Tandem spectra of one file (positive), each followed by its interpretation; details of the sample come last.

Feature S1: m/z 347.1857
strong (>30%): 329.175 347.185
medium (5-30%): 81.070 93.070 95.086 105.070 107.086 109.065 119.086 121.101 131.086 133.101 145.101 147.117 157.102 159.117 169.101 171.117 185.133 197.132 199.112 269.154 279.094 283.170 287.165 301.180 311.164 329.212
Composition C20H27O5+; not identified further. tR 8.5 min.
Assigned peaks: 81.070: C6H9+ | 93.070: C7H9+ | 95.086: C7H11+ | 105.070: C8H9+ | 107.086: C8H11+ | 109.065: C7H9O+ | 119.086: C9H11+ | 121.101: C9H13+ | 131.086: C10H11+ | 133.101: C10H13+ | 145.101: C11H13+ | 147.117: C11H15+ | 157.102: C12H13+ (loss of C8H14O5) | 159.117: C12H15+ (loss of C8H12O5) | 169.101: C13H13+ (loss of C7H14O5) | 171.117: C13H15+ (loss of C7H12O5) | 185.133: C14H17+ (loss of C6H10O5) | 197.132: C15H17+ (loss of C5H10O5) | 199.112: C14H15O+ (loss of C6H12O4) | 269.154: C18H21O2+ (loss of C2H6O3) | 283.170: C19H23O2+ (loss of CH2O2 + H2O) | 287.165: C18H23O3+ (loss of C2H4O2) | 301.180: C19H25O3+ (loss of CH2O2) | 311.164: C20H23O3+ (loss of 2 H2O) | 329.175: C20H25O4+ (loss of H2O) | 347.185: precursor

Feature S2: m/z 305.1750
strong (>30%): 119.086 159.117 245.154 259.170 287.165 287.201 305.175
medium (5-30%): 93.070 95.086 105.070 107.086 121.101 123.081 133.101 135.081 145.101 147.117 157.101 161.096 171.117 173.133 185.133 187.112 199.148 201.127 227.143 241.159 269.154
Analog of parthenolide (C=C1C(=O)OC2C1CCC(C)=CCCC1(C)OC21); mass difference +56.0262, +C3H4O. (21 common, 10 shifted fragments) Likely C18H24O4, observed as [M+H]+. The scaffold is a hypothesis. tR 8.5 min.
Assigned peaks: 93.070: C7H9+ | 95.086: C7H11+ | 105.070: C8H9+ | 107.086: C8H11+ (loss of C10H14O4) | 119.086: C9H11+ (loss of C9H14O4) | 121.101: C9H13+ (loss of C9H12O4) | 123.081: C8H11O+ (loss of C10H14O3) | 133.101: C10H13+ (loss of C8H12O4) | 135.081: C9H11O+ (loss of C9H14O3) | 145.101: C11H13+ (loss of C7H12O4) | 147.117: C11H15+ (loss of C7H10O4) | 157.101: C12H13+ (loss of C6H12O4) | 159.117: C12H15+ (loss of C6H10O4) | 161.096: C11H13O+ (loss of C7H12O3) | 171.117: C13H15+ (loss of C5H10O4) | 185.133: C14H17+ (loss of C4H8O4) | 187.112: C13H15O+ (loss of C5H10O3) | 201.127: C14H17O+ (loss of C4H8O3) | 227.143: C16H19O+ (loss of C2H6O3) | 241.159: C17H21O+ (loss of CH2O2 + H2O) | 245.154: C16H21O2+ (loss of C2H4O2) | 259.170: C17H23O2+ (loss of CH2O2) | 269.154: C18H21O2+ (loss of 2 H2O) | 287.165: C18H23O3+ (loss of H2O) | 305.175: precursor

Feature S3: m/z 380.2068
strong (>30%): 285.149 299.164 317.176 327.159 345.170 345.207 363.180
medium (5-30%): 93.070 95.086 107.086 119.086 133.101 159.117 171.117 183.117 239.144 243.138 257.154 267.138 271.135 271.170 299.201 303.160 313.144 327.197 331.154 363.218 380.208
C20H30NO6+; most likely C20H26O6 as [M+NH4]+. No structure assigned. tR 8.5 min.
Assigned peaks: 93.070: C7H9+ | 95.086: C7H11+ | 107.086: C8H11+ | 119.086: C9H11+ | 133.101: C10H13+ | 159.117: C12H15+ | 171.117: C13H15+ | 183.117: C14H15+ (loss of C6H15NO6) | 243.138: C16H19O2+ (loss of C4H11NO4) | 257.154: C17H21O2+ (loss of C3H9NO4) | 267.138: C18H19O2+ (loss of C2H11NO4) | 271.170: C18H23O2+ (loss of C2H7NO4) | 285.149: C18H21O3+ (loss of C2H9NO3) | 299.164: C19H23O3+ (loss of CH7NO3) | 303.160: C18H23O4+ (loss of C2H7NO2) | 313.144: C19H21O4+ (loss of CH9NO2) | 317.176: C19H25O4+ (loss of CH5NO2) | 327.159: C20H23O4+ (loss of 2 H2O + NH3) | 331.154: C19H23O5+ (loss of CH7NO) | 345.170: C20H25O5+ (loss of H2O + NH3) | 363.180: C20H27O6+ (loss of NH3) | 380.208: precursor

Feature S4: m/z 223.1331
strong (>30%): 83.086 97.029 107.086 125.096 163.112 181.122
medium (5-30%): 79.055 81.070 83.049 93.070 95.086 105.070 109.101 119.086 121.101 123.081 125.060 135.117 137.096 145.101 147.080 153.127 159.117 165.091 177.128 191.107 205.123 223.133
Composition C13H19O3+; not identified further. tR 8.5 min.
Assigned peaks: 79.055: C6H7+ (loss of C7H12O3) | 81.070: C6H9+ (loss of C7H10O3) | 83.049: C5H7O+ (loss of C8H12O2) | 83.086: C6H11+ (loss of C7H8O3) | 93.070: C7H9+ (loss of C6H10O3) | 95.086: C7H11+ (loss of C6H8O3) | 97.029: C5H5O2+ (loss of C8H14O) | 105.070: C8H9+ (loss of C5H10O3) | 107.086: C8H11+ (loss of C5H8O3) | 109.101: C8H13+ (loss of C5H6O3) | 119.086: C9H11+ (loss of C4H8O3) | 121.101: C9H13+ (loss of C4H6O3) | 123.081: C8H11O+ (loss of C5H8O2) | 125.060: C7H9O2+ (loss of C6H10O) | 125.096: C8H13O+ (loss of C5H6O2) | 135.117: C10H15+ (loss of C3H4O3) | 137.096: C9H13O+ (loss of C4H6O2) | 145.101: C11H13+ (loss of C2H6O3) | 147.080: C10H11O+ (loss of C3H8O2) | 153.127: C10H17O+ (loss of C3H2O2) | 159.117: C12H15+ (loss of CH2O2 + H2O) | 163.112: C11H15O+ (loss of C2H4O2) | 165.091: C10H13O2+ (loss of C3H6O) | 177.128: C12H17O+ (loss of CH2O2) | 181.122: C11H17O2+ (loss of C2H2O) | 191.107: C12H15O2+ (loss of CH4O) | 205.123: C13H17O2+ (loss of H2O) | 223.133: precursor

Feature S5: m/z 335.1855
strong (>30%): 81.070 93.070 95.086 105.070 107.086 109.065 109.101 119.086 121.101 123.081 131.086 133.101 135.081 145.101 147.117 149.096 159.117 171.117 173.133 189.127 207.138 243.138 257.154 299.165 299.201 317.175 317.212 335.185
Composition C19H27O5+; not identified further. tR 8.5 min.
Assigned peaks: 81.070: C6H9+ | 93.070: C7H9+ | 95.086: C7H11+ | 105.070: C8H9+ | 107.086: C8H11+ | 109.065: C7H9O+ | 109.101: C8H13+ | 119.086: C9H11+ | 121.101: C9H13+ | 123.081: C8H11O+ | 131.086: C10H11+ | 133.101: C10H13+ | 135.081: C9H11O+ | 145.101: C11H13+ (loss of C8H14O5) | 147.117: C11H15+ (loss of C8H12O5) | 149.096: C10H13O+ (loss of C9H14O4) | 159.117: C12H15+ (loss of C7H12O5) | 171.117: C13H15+ (loss of C6H12O5) | 173.133: C13H17+ (loss of C6H10O5) | 189.127: C13H17O+ (loss of C6H10O4) | 207.138: C13H19O2+ (loss of C6H8O3) | 243.138: C16H19O2+ (loss of C3H8O3) | 257.154: C17H21O2+ (loss of C2H6O3) | 299.165: C19H23O3+ (loss of 2 H2O) | 317.175: C19H25O4+ (loss of H2O) | 335.185: precursor

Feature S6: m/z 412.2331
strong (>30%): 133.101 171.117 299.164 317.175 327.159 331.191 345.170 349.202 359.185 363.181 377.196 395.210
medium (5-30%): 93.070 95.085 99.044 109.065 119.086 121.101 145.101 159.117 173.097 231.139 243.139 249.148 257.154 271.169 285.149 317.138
C21H34NO7+; most likely C21H30O7 as [M+NH4]+. No structure assigned. tR 8.5 min.
Assigned peaks: 93.070: C7H9+ | 95.085: C7H11+ | 99.044: C5H7O2+ | 109.065: C7H9O+ | 119.086: C9H11+ | 121.101: C9H13+ | 133.101: C10H13+ | 145.101: C11H13+ | 159.117: C12H15+ | 171.117: C13H15+ | 173.097: C12H13O+ | 231.139: C15H19O2+ (loss of C6H15NO5) | 249.148: C15H21O3+ (loss of C6H13NO4) | 271.169: C18H23O2+ (loss of C3H11NO5) | 285.149: C18H21O3+ (loss of C3H13NO4) | 299.164: C19H23O3+ (loss of C2H11NO4) | 317.138: C18H21O5+ (loss of C3H13NO2) | 317.175: C19H25O4+ (loss of C2H9NO3) | 327.159: C20H23O4+ (loss of CH11NO3) | 331.191: C20H27O4+ (loss of CH7NO3) | 345.170: C20H25O5+ (loss of CH9NO2) | 349.202: C20H29O5+ (loss of CH5NO2) | 359.185: C21H27O5+ (loss of 2 H2O + NH3) | 363.181: C20H27O6+ (loss of CH7NO) | 377.196: C21H29O6+ (loss of H2O + NH3)

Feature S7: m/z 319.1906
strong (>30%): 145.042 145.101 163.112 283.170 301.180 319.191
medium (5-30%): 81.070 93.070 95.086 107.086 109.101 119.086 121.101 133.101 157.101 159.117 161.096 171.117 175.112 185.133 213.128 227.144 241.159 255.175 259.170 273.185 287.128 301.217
Composition C19H27O4+; not identified further. tR 8.5 min.
Assigned peaks: 81.070: C6H9+ | 93.070: C7H9+ | 95.086: C7H11+ | 107.086: C8H11+ | 109.101: C8H13+ | 119.086: C9H11+ | 121.101: C9H13+ (loss of C10H14O4) | 133.101: C10H13+ (loss of C9H14O4) | 145.101: C11H13+ (loss of C8H14O4) | 157.101: C12H13+ (loss of C7H14O4) | 159.117: C12H15+ (loss of C7H12O4) | 161.096: C11H13O+ (loss of C8H14O3) | 163.112: C11H15O+ (loss of C8H12O3) | 171.117: C13H15+ (loss of C6H12O4) | 175.112: C12H15O+ (loss of C7H12O3) | 185.133: C14H17+ (loss of C5H10O4) | 213.128: C15H17O+ (loss of C4H10O3) | 227.144: C16H19O+ (loss of C3H8O3) | 241.159: C17H21O+ (loss of C2H6O3) | 255.175: C18H23O+ (loss of CH2O2 + H2O) | 259.170: C17H23O2+ (loss of C2H4O2) | 273.185: C18H25O2+ (loss of CH2O2) | 283.170: C19H23O2+ (loss of 2 H2O) | 301.180: C19H25O3+ (loss of H2O) | 319.191: precursor

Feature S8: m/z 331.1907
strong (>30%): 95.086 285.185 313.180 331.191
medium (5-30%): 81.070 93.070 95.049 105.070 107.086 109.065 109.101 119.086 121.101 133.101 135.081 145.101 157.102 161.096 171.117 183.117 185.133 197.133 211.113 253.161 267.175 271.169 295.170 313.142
Level 3: related to the [M+H]+ ion of 3,8,12,16-tetramethyl-7,18-dioxatricyclo[13.3.0.06,8]octadeca-2,11,15-trien-17-one, CC1=CCCC2(C)OC2CCC(C)=CC2OC(=O)C(C)=C2CC1, with +O -H2 (+13.9793 Da). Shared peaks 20, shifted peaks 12. That gives C20H26O4 ([M+H]+). The link is tentative. Possibly an in-source product of S6. tR 8.5 min.
Assigned peaks: 81.070: C6H9+ | 93.070: C7H9+ | 95.049: C6H7O+ | 95.086: C7H11+ | 105.070: C8H9+ | 107.086: C8H11+ | 109.065: C7H9O+ | 109.101: C8H13+ | 119.086: C9H11+ | 121.101: C9H13+ | 133.101: C10H13+ (loss of C10H14O4) | 135.081: C9H11O+ (loss of C11H16O3) | 145.101: C11H13+ (loss of C9H14O4) | 157.102: C12H13+ (loss of C8H14O4) | 161.096: C11H13O+ (loss of C9H14O3) | 171.117: C13H15+ (loss of C7H12O4) | 183.117: C14H15+ (loss of C6H12O4) | 185.133: C14H17+ (loss of C6H10O4) | 197.133: C15H17+ (loss of C5H10O4) | 267.175: C19H23O+ (loss of CH2O2 + H2O) | 271.169: C18H23O2+ (loss of C2H4O2) | 285.185: C19H25O2+ (loss of CH2O2) | 295.170: C20H23O2+ (loss of 2 H2O) | 313.180: C20H25O3+ (loss of H2O) | 331.191: precursor

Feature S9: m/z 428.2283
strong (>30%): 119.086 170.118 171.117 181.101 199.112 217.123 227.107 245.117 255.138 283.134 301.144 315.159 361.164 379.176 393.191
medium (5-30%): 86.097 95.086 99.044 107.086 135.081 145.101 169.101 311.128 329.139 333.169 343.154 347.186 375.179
Composition C21H34NO8+; not identified further. tR 8.5 min.
Assigned peaks: 95.086: C7H11+ | 99.044: C5H7O2+ | 107.086: C8H11+ | 119.086: C9H11+ | 135.081: C9H11O+ | 145.101: C11H13+ | 169.101: C13H13+ | 170.118: C9H16NO2+ | 171.117: C13H15+ | 181.101: C14H13+ | 199.112: C14H15O+ | 217.123: C14H17O2+ | 227.107: C15H15O2+ | 283.134: C18H19O3+ (loss of C3H15NO5) | 301.144: C18H21O4+ (loss of C3H13NO4) | 311.128: C19H19O4+ (loss of C2H15NO4) | 315.159: C19H23O4+ (loss of C2H11NO4) | 329.139: C19H21O5+ (loss of C2H13NO3) | 333.169: C19H25O5+ (loss of C2H9NO3) | 343.154: C20H23O5+ (loss of CH11NO3) | 347.186: C20H27O5+ (loss of CH7NO3) | 361.164: C20H25O6+ (loss of CH9NO2) | 379.176: C20H27O7+ (loss of CH7NO) | 393.191: C21H29O7+ (loss of H2O + NH3)

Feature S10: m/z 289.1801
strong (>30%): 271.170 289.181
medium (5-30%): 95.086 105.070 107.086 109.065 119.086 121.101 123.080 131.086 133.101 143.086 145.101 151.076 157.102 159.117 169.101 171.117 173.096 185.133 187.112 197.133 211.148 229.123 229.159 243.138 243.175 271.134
Composition C18H25O3+; not identified further. tR 8.5 min.
Assigned peaks: 95.086: C7H11+ (loss of C11H14O3) | 105.070: C8H9+ (loss of C10H16O3) | 107.086: C8H11+ (loss of C10H14O3) | 109.065: C7H9O+ (loss of C11H16O2) | 119.086: C9H11+ (loss of C9H14O3) | 121.101: C9H13+ (loss of C9H12O3) | 123.080: C8H11O+ (loss of C10H14O2) | 131.086: C10H11+ (loss of C8H14O3) | 133.101: C10H13+ (loss of C8H12O3) | 143.086: C11H11+ (loss of C7H14O3) | 145.101: C11H13+ (loss of C7H12O3) | 151.076: C9H11O2+ (loss of C9H14O) | 157.102: C12H13+ (loss of C6H12O3) | 159.117: C12H15+ (loss of C6H10O3) | 169.101: C13H13+ (loss of C5H12O3) | 171.117: C13H15+ (loss of C5H10O3) | 173.096: C12H13O+ (loss of C6H12O2) | 185.133: C14H17+ (loss of C4H8O3) | 187.112: C13H15O+ (loss of C5H10O2) | 197.133: C15H17+ (loss of C3H8O3) | 211.148: C16H19+ (loss of C2H6O3) | 229.123: C15H17O2+ (loss of C3H8O) | 229.159: C16H21O+ (loss of C2H4O2) | 243.138: C16H19O2+ (loss of C2H6O) | 243.175: C17H23O+ (loss of CH2O2) | 271.170: C18H23O2+ (loss of H2O) | 289.181: precursor

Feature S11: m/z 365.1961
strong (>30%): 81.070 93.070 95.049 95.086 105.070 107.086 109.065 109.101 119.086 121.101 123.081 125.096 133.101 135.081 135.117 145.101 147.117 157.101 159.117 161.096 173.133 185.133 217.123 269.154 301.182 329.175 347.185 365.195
C20H29O6+; most likely C20H28O6 as [M+H]+. No structure assigned. tR 8.5 min.
Assigned peaks: 81.070: C6H9+ | 93.070: C7H9+ | 95.049: C6H7O+ | 95.086: C7H11+ | 105.070: C8H9+ | 107.086: C8H11+ | 109.065: C7H9O+ | 109.101: C8H13+ | 119.086: C9H11+ | 121.101: C9H13+ | 123.081: C8H11O+ | 125.096: C8H13O+ | 133.101: C10H13+ | 135.081: C9H11O+ | 135.117: C10H15+ | 145.101: C11H13+ | 147.117: C11H15+ | 157.101: C12H13+ | 159.117: C12H15+ | 161.096: C11H13O+ | 173.133: C13H17+ (loss of C7H12O6) | 185.133: C14H17+ (loss of C6H12O6) | 217.123: C14H17O2+ (loss of C6H12O4) | 269.154: C18H21O2+ (loss of C2H8O4) | 329.175: C20H25O4+ (loss of 2 H2O) | 347.185: C20H27O5+ (loss of H2O) | 365.195: precursor

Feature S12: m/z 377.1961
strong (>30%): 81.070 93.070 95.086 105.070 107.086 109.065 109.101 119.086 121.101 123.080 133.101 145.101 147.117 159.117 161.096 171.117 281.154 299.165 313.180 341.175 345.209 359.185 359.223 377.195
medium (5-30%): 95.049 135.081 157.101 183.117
Composition C21H29O6+; not identified further. tR 8.5 min.
Assigned peaks: 81.070: C6H9+ | 93.070: C7H9+ | 95.049: C6H7O+ | 95.086: C7H11+ | 105.070: C8H9+ | 107.086: C8H11+ | 109.065: C7H9O+ | 109.101: C8H13+ | 119.086: C9H11+ | 121.101: C9H13+ | 123.080: C8H11O+ | 133.101: C10H13+ | 135.081: C9H11O+ | 145.101: C11H13+ | 147.117: C11H15+ | 157.101: C12H13+ | 159.117: C12H15+ | 161.096: C11H13O+ | 171.117: C13H15+ | 183.117: C14H15+ (loss of C7H14O6) | 281.154: C19H21O2+ (loss of C2H8O4) | 299.165: C19H23O3+ (loss of C2H6O3) | 313.180: C20H25O3+ (loss of CH2O2 + H2O) | 341.175: C21H25O4+ (loss of 2 H2O) | 359.185: C21H27O5+ (loss of H2O) | 377.195: precursor

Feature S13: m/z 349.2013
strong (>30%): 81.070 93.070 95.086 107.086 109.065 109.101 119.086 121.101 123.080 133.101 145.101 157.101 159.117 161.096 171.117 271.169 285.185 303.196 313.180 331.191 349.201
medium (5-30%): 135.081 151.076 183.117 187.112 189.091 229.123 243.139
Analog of 3,8,12,16-tetramethyl-7,18-dioxatricyclo[13.3.0.06,8]octadeca-2,11,15-trien-17-one (CC1=CCCC2(C)OC2CCC(C)=CC2OC(=O)C(C)=C2CC1); mass difference +31.9898, +O2. 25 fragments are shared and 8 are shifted. That gives C20H28O5 ([M+H]+). The formula is firmer than the structure. tR 8.5 min.
Assigned peaks: 81.070: C6H9+ | 93.070: C7H9+ | 95.086: C7H11+ | 107.086: C8H11+ | 109.101: C8H13+ | 119.086: C9H11+ | 121.101: C9H13+ | 133.101: C10H13+ | 135.081: C9H11O+ | 145.101: C11H13+ | 151.076: C9H11O2+ (loss of C11H18O3) | 157.101: C12H13+ (loss of C8H16O5) | 159.117: C12H15+ (loss of C8H14O5) | 161.096: C11H13O+ (loss of C9H16O4) | 171.117: C13H15+ (loss of C7H14O5) | 183.117: C14H15+ (loss of C6H14O5) | 189.091: C12H13O2+ (loss of C8H16O3) | 229.123: C15H17O2+ (loss of C5H12O3) | 243.139: C16H19O2+ (loss of C4H10O3) | 285.185: C19H25O2+ (loss of CH2O2 + H2O) | 303.196: C19H27O3+ (loss of CH2O2) | 313.180: C20H25O3+ (loss of 2 H2O) | 331.191: C20H27O4+ (loss of H2O) | 349.201: precursor

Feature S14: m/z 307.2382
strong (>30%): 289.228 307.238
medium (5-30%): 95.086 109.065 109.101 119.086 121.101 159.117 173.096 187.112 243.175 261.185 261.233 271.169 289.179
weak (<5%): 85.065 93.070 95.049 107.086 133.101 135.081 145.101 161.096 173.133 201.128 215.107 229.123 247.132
C18H31N2O2+; most likely C18H30N2O2 as [M+H]+. No structure assigned. tR 8.5 min.
Assigned peaks: 85.065: C5H9O+ | 93.070: C7H9+ | 95.086: C7H11+ | 107.086: C8H11+ | 109.065: C7H9O+ (loss of C11H22N2O) | 109.101: C8H13+ (loss of C10H18N2O2) | 119.086: C9H11+ (loss of C9H20N2O2) | 121.101: C9H13+ (loss of C9H18N2O2) | 133.101: C10H13+ (loss of C8H18N2O2) | 135.081: C9H11O+ (loss of C9H20N2O) | 145.101: C11H13+ (loss of C7H18N2O2) | 159.117: C12H15+ (loss of C6H16N2O2) | 161.096: C11H13O+ (loss of C7H18N2O) | 173.133: C13H17+ (loss of C5H14N2O2) | 243.175: C17H23O+ (loss of CH8N2O) | 261.185: C17H25O2+ (loss of CH6N2) | 261.233: C17H29N2+ (loss of CH2O2) | 289.228: C18H29N2O+ (loss of H2O) | 307.238: precursor

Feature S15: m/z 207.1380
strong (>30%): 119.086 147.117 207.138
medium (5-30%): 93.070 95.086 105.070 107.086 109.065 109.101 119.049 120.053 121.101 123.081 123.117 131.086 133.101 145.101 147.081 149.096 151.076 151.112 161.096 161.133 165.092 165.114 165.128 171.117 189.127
Composition C13H19O2+; not identified further. tR 8.5 min.
Assigned peaks: 93.070: C7H9+ (loss of C6H10O2) | 95.086: C7H11+ (loss of C6H8O2) | 105.070: C8H9+ (loss of C5H10O2) | 107.086: C8H11+ (loss of C5H8O2) | 109.065: C7H9O+ (loss of C6H10O) | 109.101: C8H13+ (loss of C5H6O2) | 119.049: C8H7O+ (loss of C5H12O) | 119.086: C9H11+ (loss of C4H8O2) | 121.101: C9H13+ (loss of C4H6O2) | 123.081: C8H11O+ (loss of C5H8O) | 123.117: C9H15+ (loss of C4H4O2) | 131.086: C10H11+ (loss of C3H8O2) | 133.101: C10H13+ (loss of C3H6O2) | 145.101: C11H13+ (loss of C2H6O2) | 147.081: C10H11O+ (loss of C3H8O) | 147.117: C11H15+ (loss of C2H4O2) | 149.096: C10H13O+ (loss of C3H6O) | 151.076: C9H11O2+ (loss of C4H8) | 151.112: C10H15O+ (loss of C3H4O) | 161.096: C11H13O+ (loss of C2H6O) | 161.133: C12H17+ (loss of CH2O2) | 165.092: C10H13O2+ (loss of C3H6) | 165.128: C11H17O+ (loss of C2H2O) | 171.117: C13H15+ (loss of 2 H2O) | 189.127: C13H17O+ (loss of H2O) | 207.138: precursor

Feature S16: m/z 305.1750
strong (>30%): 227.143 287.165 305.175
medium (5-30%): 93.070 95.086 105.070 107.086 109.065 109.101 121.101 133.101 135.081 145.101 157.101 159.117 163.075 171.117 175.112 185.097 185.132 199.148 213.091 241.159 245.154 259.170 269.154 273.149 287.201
Composition C18H25O4+; not identified further. tR 8.6 min.
Assigned peaks: 93.070: C7H9+ | 95.086: C7H11+ | 105.070: C8H9+ | 107.086: C8H11+ (loss of C10H14O4) | 109.065: C7H9O+ (loss of C11H16O3) | 109.101: C8H13+ (loss of C10H12O4) | 121.101: C9H13+ (loss of C9H12O4) | 133.101: C10H13+ (loss of C8H12O4) | 135.081: C9H11O+ (loss of C9H14O3) | 145.101: C11H13+ (loss of C7H12O4) | 157.101: C12H13+ (loss of C6H12O4) | 159.117: C12H15+ (loss of C6H10O4) | 163.075: C10H11O2+ (loss of C8H14O2) | 171.117: C13H15+ (loss of C5H10O4) | 175.112: C12H15O+ (loss of C6H10O3) | 185.097: C13H13O+ (loss of C5H12O3) | 185.132: C14H17+ (loss of C4H8O4) | 199.148: C15H19+ (loss of C3H6O4) | 227.143: C16H19O+ (loss of C2H6O3) | 241.159: C17H21O+ (loss of CH2O2 + H2O) | 245.154: C16H21O2+ (loss of C2H4O2) | 259.170: C17H23O2+ (loss of CH2O2) | 269.154: C18H21O2+ (loss of 2 H2O) | 273.149: C17H21O3+ (loss of CH4O) | 287.165: C18H23O3+ (loss of H2O) | 305.175: precursor

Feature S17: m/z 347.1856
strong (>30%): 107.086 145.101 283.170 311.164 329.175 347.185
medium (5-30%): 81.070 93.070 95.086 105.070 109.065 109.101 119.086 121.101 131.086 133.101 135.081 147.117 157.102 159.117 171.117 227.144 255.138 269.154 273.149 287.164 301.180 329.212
Composition C20H27O5+; not identified further. tR 8.6 min.
Assigned peaks: 81.070: C6H9+ | 93.070: C7H9+ | 95.086: C7H11+ | 105.070: C8H9+ | 107.086: C8H11+ | 109.065: C7H9O+ | 109.101: C8H13+ | 119.086: C9H11+ | 121.101: C9H13+ | 131.086: C10H11+ | 133.101: C10H13+ | 135.081: C9H11O+ | 145.101: C11H13+ | 147.117: C11H15+ | 157.102: C12H13+ (loss of C8H14O5) | 159.117: C12H15+ (loss of C8H12O5) | 171.117: C13H15+ (loss of C7H12O5) | 227.144: C16H19O+ (loss of C4H8O4) | 255.138: C17H19O2+ (loss of C3H8O3) | 269.154: C18H21O2+ (loss of C2H6O3) | 273.149: C17H21O3+ (loss of C3H6O2) | 283.170: C19H23O2+ (loss of CH2O2 + H2O) | 287.164: C18H23O3+ (loss of C2H4O2) | 301.180: C19H25O3+ (loss of CH2O2) | 311.164: C20H23O3+ (loss of 2 H2O) | 329.175: C20H25O4+ (loss of H2O) | 347.185: precursor

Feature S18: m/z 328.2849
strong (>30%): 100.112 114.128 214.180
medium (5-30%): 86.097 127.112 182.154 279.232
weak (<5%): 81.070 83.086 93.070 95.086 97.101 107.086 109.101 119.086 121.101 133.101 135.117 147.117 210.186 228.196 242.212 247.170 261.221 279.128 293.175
Composition C19H38NO3+; not identified further. tR 8.6 min.
Assigned peaks: 81.070: C6H9+ | 86.097: C5H12N+ | 95.086: C7H11+ | 100.112: C6H14N+ | 109.101: C8H13+ | 114.128: C7H16N+ | 127.112: C8H15O+ | 135.117: C10H15+ (loss of C9H23NO3) | 182.154: C11H20NO+ (loss of C8H18O2) | 214.180: C12H24NO2+ (loss of C7H14O) | 242.212: C14H28NO2+ (loss of C5H10O) | 279.232: C18H31O2+ (loss of CH7NO)

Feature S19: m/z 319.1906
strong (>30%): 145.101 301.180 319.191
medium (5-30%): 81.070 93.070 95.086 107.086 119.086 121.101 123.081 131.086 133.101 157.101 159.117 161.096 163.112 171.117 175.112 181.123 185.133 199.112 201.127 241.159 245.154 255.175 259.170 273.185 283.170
Composition C19H27O4+; not identified further. tR 8.6 min.
Assigned peaks: 81.070: C6H9+ | 93.070: C7H9+ | 95.086: C7H11+ | 107.086: C8H11+ | 119.086: C9H11+ | 121.101: C9H13+ (loss of C10H14O4) | 123.081: C8H11O+ (loss of C11H16O3) | 131.086: C10H11+ (loss of C9H16O4) | 133.101: C10H13+ (loss of C9H14O4) | 145.101: C11H13+ (loss of C8H14O4) | 157.101: C12H13+ (loss of C7H14O4) | 159.117: C12H15+ (loss of C7H12O4) | 161.096: C11H13O+ (loss of C8H14O3) | 163.112: C11H15O+ (loss of C8H12O3) | 171.117: C13H15+ (loss of C6H12O4) | 175.112: C12H15O+ (loss of C7H12O3) | 181.123: C11H17O2+ (loss of C8H10O2) | 185.133: C14H17+ (loss of C5H10O4) | 199.112: C14H15O+ (loss of C5H12O3) | 201.127: C14H17O+ (loss of C5H10O3) | 241.159: C17H21O+ (loss of C2H6O3) | 245.154: C16H21O2+ (loss of C3H6O2) | 255.175: C18H23O+ (loss of CH2O2 + H2O) | 259.170: C17H23O2+ (loss of C2H4O2) | 273.185: C18H25O2+ (loss of CH2O2) | 283.170: C19H23O2+ (loss of 2 H2O) | 301.180: C19H25O3+ (loss of H2O) | 319.191: precursor

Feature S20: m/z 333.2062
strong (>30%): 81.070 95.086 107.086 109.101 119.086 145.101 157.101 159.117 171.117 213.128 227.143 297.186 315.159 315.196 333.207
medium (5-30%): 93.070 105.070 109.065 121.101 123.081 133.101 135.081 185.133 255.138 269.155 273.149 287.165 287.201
C20H29O4+; most likely C20H28O4 as [M+H]+. No structure assigned. tR 8.6 min.
Assigned peaks: 81.070: C6H9+ | 93.070: C7H9+ | 95.086: C7H11+ | 105.070: C8H9+ | 107.086: C8H11+ | 109.065: C7H9O+ | 109.101: C8H13+ | 119.086: C9H11+ | 121.101: C9H13+ | 123.081: C8H11O+ | 133.101: C10H13+ | 135.081: C9H11O+ (loss of C11H18O3) | 145.101: C11H13+ (loss of C9H16O4) | 157.101: C12H13+ (loss of C8H16O4) | 159.117: C12H15+ (loss of C8H14O4) | 171.117: C13H15+ (loss of C7H14O4) | 185.133: C14H17+ (loss of C6H12O4) | 213.128: C15H17O+ (loss of C5H12O3) | 227.143: C16H19O+ (loss of C4H10O3) | 255.138: C17H19O2+ (loss of C3H10O2) | 273.149: C17H21O3+ (loss of C3H8O) | 287.165: C18H23O3+ (loss of C2H6O) | 287.201: C19H27O2+ (loss of CH2O2) | 297.186: C20H25O2+ (loss of 2 H2O) | 315.196: C20H27O3+ (loss of H2O) | 333.207: precursor

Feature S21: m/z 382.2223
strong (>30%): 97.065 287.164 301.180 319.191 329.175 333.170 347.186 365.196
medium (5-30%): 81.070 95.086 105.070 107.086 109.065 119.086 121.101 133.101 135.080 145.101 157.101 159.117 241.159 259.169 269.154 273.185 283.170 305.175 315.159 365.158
C20H32NO6+; most likely C20H28O6 as [M+NH4]+. No structure assigned. tR 8.6 min.
Assigned peaks: 81.070: C6H9+ | 95.086: C7H11+ | 97.065: C6H9O+ | 105.070: C8H9+ | 107.086: C8H11+ | 109.065: C7H9O+ | 119.086: C9H11+ | 121.101: C9H13+ | 133.101: C10H13+ | 135.080: C9H11O+ | 145.101: C11H13+ | 157.101: C12H13+ | 159.117: C12H15+ | 241.159: C17H21O+ (loss of C3H11NO5) | 259.169: C17H23O2+ (loss of C3H9NO4) | 269.154: C18H21O2+ (loss of C2H11NO4) | 273.185: C18H25O2+ (loss of C2H7NO4) | 283.170: C19H23O2+ (loss of CH9NO4) | 287.164: C18H23O3+ (loss of C2H9NO3) | 301.180: C19H25O3+ (loss of CH7NO3) | 305.175: C18H25O4+ (loss of C2H7NO2) | 315.159: C19H23O4+ (loss of CH9NO2) | 319.191: C19H27O4+ (loss of CH5NO2) | 329.175: C20H25O4+ (loss of 2 H2O + NH3) | 333.170: C19H25O5+ (loss of CH7NO) | 347.186: C20H27O5+ (loss of H2O + NH3) | 365.196: C20H29O6+ (loss of NH3)

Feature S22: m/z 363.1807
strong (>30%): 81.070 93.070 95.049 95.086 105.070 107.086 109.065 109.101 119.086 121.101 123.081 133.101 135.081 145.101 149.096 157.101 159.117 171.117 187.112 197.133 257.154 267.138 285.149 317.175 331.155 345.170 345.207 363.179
Composition C20H27O6+; not identified further. tR 8.6 min.
Assigned peaks: 81.070: C6H9+ | 93.070: C7H9+ | 95.049: C6H7O+ | 95.086: C7H11+ | 105.070: C8H9+ | 107.086: C8H11+ | 109.065: C7H9O+ | 109.101: C8H13+ | 119.086: C9H11+ | 121.101: C9H13+ | 123.081: C8H11O+ | 133.101: C10H13+ | 135.081: C9H11O+ | 145.101: C11H13+ | 149.096: C10H13O+ | 157.101: C12H13+ | 159.117: C12H15+ | 171.117: C13H15+ (loss of C7H12O6) | 187.112: C13H15O+ (loss of C7H12O5) | 197.133: C15H17+ (loss of C5H10O6) | 257.154: C17H21O2+ (loss of C3H6O4) | 267.138: C18H19O2+ (loss of C2H8O4) | 285.149: C18H21O3+ (loss of C2H6O3) | 317.175: C19H25O4+ (loss of CH2O2) | 331.155: C19H23O5+ (loss of CH4O) | 345.170: C20H25O5+ (loss of H2O) | 363.179: precursor

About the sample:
Source given for the study: environmental samples
Mass spectrometer: Q Exactive
Preparation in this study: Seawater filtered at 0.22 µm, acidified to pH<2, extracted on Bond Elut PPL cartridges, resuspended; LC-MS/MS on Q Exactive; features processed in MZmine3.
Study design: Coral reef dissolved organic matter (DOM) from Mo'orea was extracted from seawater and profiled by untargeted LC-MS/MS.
Material: seawater DOM (PPL extract)
Method: Q Exactive LC-MS/MS, PPL extract
Setting: coral reef, Mo'orea
Title: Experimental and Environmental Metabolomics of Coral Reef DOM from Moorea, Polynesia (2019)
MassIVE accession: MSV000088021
